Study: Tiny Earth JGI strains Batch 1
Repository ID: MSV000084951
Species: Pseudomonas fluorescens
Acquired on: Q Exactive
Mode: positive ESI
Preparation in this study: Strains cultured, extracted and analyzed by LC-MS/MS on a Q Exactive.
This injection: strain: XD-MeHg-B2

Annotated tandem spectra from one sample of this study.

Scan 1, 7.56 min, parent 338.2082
70.0660;25 = C4H8N+
72.0816;6 = C4H10N+
84.0816;21 = C5H10N+
86.0972;5 = C5H12N+
98.0971;28 = C6H12N+
100.0763;2
110.0718;7 = C5H8N3+
120.0812;2
128.0711;36 = C6H10NO2+
129.1027;3
152.0323;2
167.1548;100 = C10H19N2+ (loss of C7H9NO4)
185.0926;4
195.1499;52 = C11H19N2O+ (loss of C6H9NO3)
223.1447;58 = C12H19N2O2+ (loss of C5H9NO2)
241.1554;11 = C12H21N2O3+ (loss of C5H7NO)
244.1663;2
338.2079;8 = C17H28N3O4+ precursor
ID: Ion C17H28N3O4+, likely [M+H]+ of C17H27N3O4; structure open. Class: Carboxylic acids and derivatives. Estimated probability 0.95.

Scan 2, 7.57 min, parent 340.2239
70.0660;100 = C4H8N+
72.0816;13 = C4H10N+
84.0816;46 = C5H10N+
86.0972;42 = C5H12N+
98.0971;36 = C6H12N+
100.0762;2
116.0712;6 = C5H10NO2+
153.1391;28 = C9H17N2+ (loss of C8H13NO4)
167.1548;85 = C10H19N2+ (loss of C7H11NO4)
181.1340;25 = C10H17N2O+ (loss of C7H13NO3)
195.1498;58 = C11H19N2O+ (loss of C6H11NO3)
209.1292;25 = C11H17N2O2+ (loss of C6H13NO2)
223.1447;60 = C12H19N2O2+ (loss of C5H11NO2)
243.1708;30 = C12H23N2O3+ (loss of C5H7NO)
340.2241;42 = C17H30N3O4+ precursor
ID: Ion C17H30N3O4+, likely [M+H]+ of C17H29N3O4; structure open. Estimated probability 0.92.

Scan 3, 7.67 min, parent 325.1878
70.0296;6 = C3H4NO+
70.0660;100 = C4H8N+
86.0972;39 = C5H12N+
87.0561;81 = C3H7N2O+
98.0608;8 = C5H8NO+
125.0714;2
126.0554;5 = C6H8NO2+ (loss of C9H17N3O2)
167.0820;10 = C8H11N2O2+ (loss of C7H14N2O2)
183.1498;26 = C10H19N2O+ (loss of C5H6N2O3)
184.1087;10 = C8H14N3O2+ (loss of C7H11NO2)
210.1609;4 = C11H20N3O+ (loss of C4H5NO3)
211.1448;36 = C11H19N2O2+ (loss of C4H6N2O2)
212.1036;48 = C9H14N3O3+ (loss of C6H11NO)
220.1450;4
307.1773;7 = C15H23N4O3+ (loss of H2O)
325.1877;16 = C15H25N4O4+ precursor
ID: Ion C15H25N4O4+, likely [M+H]+ of C15H24N4O4; structure open. Class: Carboxylic acids and derivatives. Estimated probability 0.95.

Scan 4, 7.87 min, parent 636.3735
70.0660;100 = C4H8N+
71.0694;7
86.0972;33 = C5H12N+
98.0608;5 = C5H8NO+
126.0556;6 = C6H8NO2+
167.1184;6 = C9H15N2O+
183.1497;13 = C10H19N2O+
195.1133;6 = C10H15N2O2+
200.1399;13 = C9H18N3O2+
211.1448;9 = C11H19N2O2+
217.1189;32 = C9H17N2O4+
218.1230;11
228.1346;6 = C10H18N3O3+
294.1822;8 = C15H24N3O3+
296.1614;9 = C14H22N3O4+
297.1641;7 = C23H21+
308.1971;10 = C16H26N3O3+
314.1718;62 = C14H24N3O5+
315.1752;46 = C23H23O+
365.2189;5
391.2355;19 = C20H31N4O4+
409.2457;36 = C20H33N4O5+
420.2329;7
428.2585;6
506.2618;5 = C24H36N5O7+ (loss of C6H14N2O)
523.2901;7 = C24H39N6O7+ (loss of C6H11NO)
608.3790;12 = C29H50N7O7+ (loss of CO)
636.3738;14 = C30H50N7O8+ precursor
ID: Ion C30H50N7O8+, likely [M+H]+ of C30H49N7O8; structure open. Estimated probability 0.99.

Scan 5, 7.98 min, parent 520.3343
70.0660;40
72.0816;3
84.0452;3
86.0972;12
87.0448;9 = C4H7O2+
89.0605;100 = C4H9O2+
129.1028;3
133.0864;75 = C6H13O3+
136.0760;13
177.1128;29 = C8H17O4+
263.1400;3
272.1346;4 = C9H22NO8+
294.1815;3
310.1503;8
345.6684;3
372.6745;4
391.6827;12
393.1874;4
394.1955;9
394.6957;3
438.7010;3
454.2104;3
463.2126;9
475.7278;35
476.2285;13
503.3080;9 = C22H47O12+ (loss of NH3)
511.7201;60
512.2212;27
ID: Ion formula C22H50NO12+; adduct and structure open. Class: Organooxygen compounds. Estimated probability 0.98.

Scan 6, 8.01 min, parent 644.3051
70.0660;100 = C4H8N+
84.0816;4 = C5H10N+
86.0969;5 = C5H12N+
101.0716;5 = C4H9N2O+
120.0812;4
125.0714;34 = C6H9N2O+
127.0872;10 = C6H11N2O+
129.1022;4
130.0653;4
133.0611;6 = C4H9N2O3+
155.0817;12 = C7H11N2O2+
159.0918;20 = C10H11N2+
183.1495;24 = C10H19N2O+
211.1445;10 = C11H19N2O2+
226.1201;4
228.1348;5 = C10H18N3O3+
229.1183;3
244.0932;14 = C9H14N3O5+
244.1295;6 = C10H18N3O4+
246.1450;10 = C10H20N3O4+
256.1452;32 = C15H18N3O+
284.1397;27 = C16H18N3O2+
343.1978;15 = C14H31O9+
344.1805;3
399.1678;24 = C20H23N4O5+
527.2254;5 = C25H31N6O7+ (loss of C5H11NO2)
618.0725;4
644.3005;19 = C30H42N7O9+ precursor
ID: Ion C30H42N7O9+, likely [M+H]+ of C30H41N7O9; structure open. Class: Polypeptides. Estimated probability 0.99.

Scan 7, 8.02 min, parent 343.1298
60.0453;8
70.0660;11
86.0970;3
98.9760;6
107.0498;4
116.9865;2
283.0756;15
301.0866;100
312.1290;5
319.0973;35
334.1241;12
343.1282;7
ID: Unknown.

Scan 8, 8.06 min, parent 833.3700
62.9294;2
70.0660;73 = C4H8N+
86.0969;2
88.0400;12 = C3H6NO2+
135.9643;2
136.0760;29 = C8H10NO+
157.0972;3
159.0774;4
163.0717;4
181.2223;2
185.0925;13 = C8H13N2O3+
197.1291;20 = C10H17N2O2+
198.1228;2
225.1237;17 = C11H17N2O3+
245.7754;3
260.1248;100 = C10H18N3O5+
340.1509;28 = C15H22N3O6+
354.7008;3
355.7842;3
372.9110;3
383.1939;13 = C17H27N4O6+
389.1204;3
411.1886;42
574.2542;5
720.1299;3
743.2991;3
ID: Ion C37H53N8O14+, likely [M+H]+ of C37H52N8O14; structure open. Class: Polypeptides. Estimated probability 0.96.
Ranked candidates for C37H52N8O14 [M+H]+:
  CC(C)CC(NC(=O)C1CCC(=O)N1)C(=O)NC(CC(=O)O)C(=O)NC(C)C(=O)NC(Cc1ccc(O)cc1)C(=O)N1CCCC1C(=O)NC(CO)C(=O)NCC(=O)O (in silico), p=0.09
  CCC(C)C(NC(=O)C1CCC(=O)N1)C(=O)NC(CC(=O)O)C(=O)NC(C)C(=O)NC(Cc1ccc(O)cc1)C(=O)N1CCCC1C(=O)NC(CO)C(=O)NCC(=O)O (in silico), p=0.03
  other, p=0.88
